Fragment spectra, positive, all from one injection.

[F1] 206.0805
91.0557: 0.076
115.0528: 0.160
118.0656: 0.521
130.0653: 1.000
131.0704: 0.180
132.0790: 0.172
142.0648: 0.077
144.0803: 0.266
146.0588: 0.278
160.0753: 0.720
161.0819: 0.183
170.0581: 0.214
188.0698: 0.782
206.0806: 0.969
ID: Peaks explained: 188.0698 C11H10NO2+, 160.0753 C10H10NO+, 146.0588 C9H8NO+, 144.0803 C10H10N+, 130.0653 C9H8N+, 118.0656 C8H8N+. Indolelactic acid, C11H11NO3, [M+H]+, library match (level 2). SMILES O=C(O)C(O)Cc1c[nH]c2ccccc12 Regioisomers cannot be ruled out by MS2. Compound class: Indoles and derivatives. Observed at 152 s.

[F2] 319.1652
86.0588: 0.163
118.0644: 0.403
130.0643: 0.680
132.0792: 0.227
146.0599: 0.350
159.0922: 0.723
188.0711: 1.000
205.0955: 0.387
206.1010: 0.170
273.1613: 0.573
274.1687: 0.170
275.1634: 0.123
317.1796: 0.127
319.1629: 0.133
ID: Fragments: 188.0711 C11H10NO2+, 159.0922 C10H11N2+. Ion C17H23N2O4+, likely [M+H]+ of C17H22N2O4; structure open. Confidence 1.00. Observed at 182 s.
Possible structures for C17H22N2O4 [M+H]+ (probability): 0.42 2-(6-hydroxyhexanoylamino)-3-(1H-indol-3-yl)propanoic acid, O=C(CCCCCO)NC(Cc1c[nH]c2ccccc12)C(=O)O; 0.04 O=CN(CCc1c[nH]c2ccc(O)cc12)C(=O)CCCCCO; 0.03 CC(C)CC(O)C(=O)NC(Cc1c[nH]c2ccccc12)C(=O)O (in silico); 0.51 something else

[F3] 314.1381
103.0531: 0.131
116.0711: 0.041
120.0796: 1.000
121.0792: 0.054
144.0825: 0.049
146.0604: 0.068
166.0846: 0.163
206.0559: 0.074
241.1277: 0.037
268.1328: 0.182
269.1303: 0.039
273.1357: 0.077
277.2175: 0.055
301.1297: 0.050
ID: Fragments: 268.1328 C17H18NO2+, 166.0846 C9H12NO2+, 120.0796 C8H10N+, 103.0531 C8H7+. Ion C18H20NO4+, likely [M+H]+ of C18H19NO4; structure open. Likely class: Carboxylic acids and derivatives. Confidence 0.96. Observed at 188 s.

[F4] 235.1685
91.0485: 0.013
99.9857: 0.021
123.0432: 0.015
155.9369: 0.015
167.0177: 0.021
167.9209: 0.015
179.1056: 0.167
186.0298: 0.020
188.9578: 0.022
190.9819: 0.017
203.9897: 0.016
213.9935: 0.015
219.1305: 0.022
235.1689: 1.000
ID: Main product ions: 179.1056 C11H15O2+, 123.0432 C7H7O2+. Ion C15H23O2+, likely [M+H]+ of C15H22O2; structure open. Confidence 0.98. Observed at 277 s.
Possible structures for C15H22O2 [M+H]+ (probability): 0.38 CCc1ccc(C(=O)OC(CC)C(C)C)cc1; 0.62 something else

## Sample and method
Species named by the depositors: Homo sapiens
Mass spectrometer: maXis
Preparation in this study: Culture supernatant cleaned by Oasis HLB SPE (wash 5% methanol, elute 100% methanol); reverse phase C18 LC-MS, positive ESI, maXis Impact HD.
This injection: strain: Propionibacterium acnes HL037PA1; method: C18 reverse phase, positive ESI, maXis Impact HD; medium: reinforced clostridial medium; extract: SPE, 100% methanol elution; setting: anaerobic; material: culture supernatant
Project: HMP cultures full set
Keywords: bacteria, cultures, gut
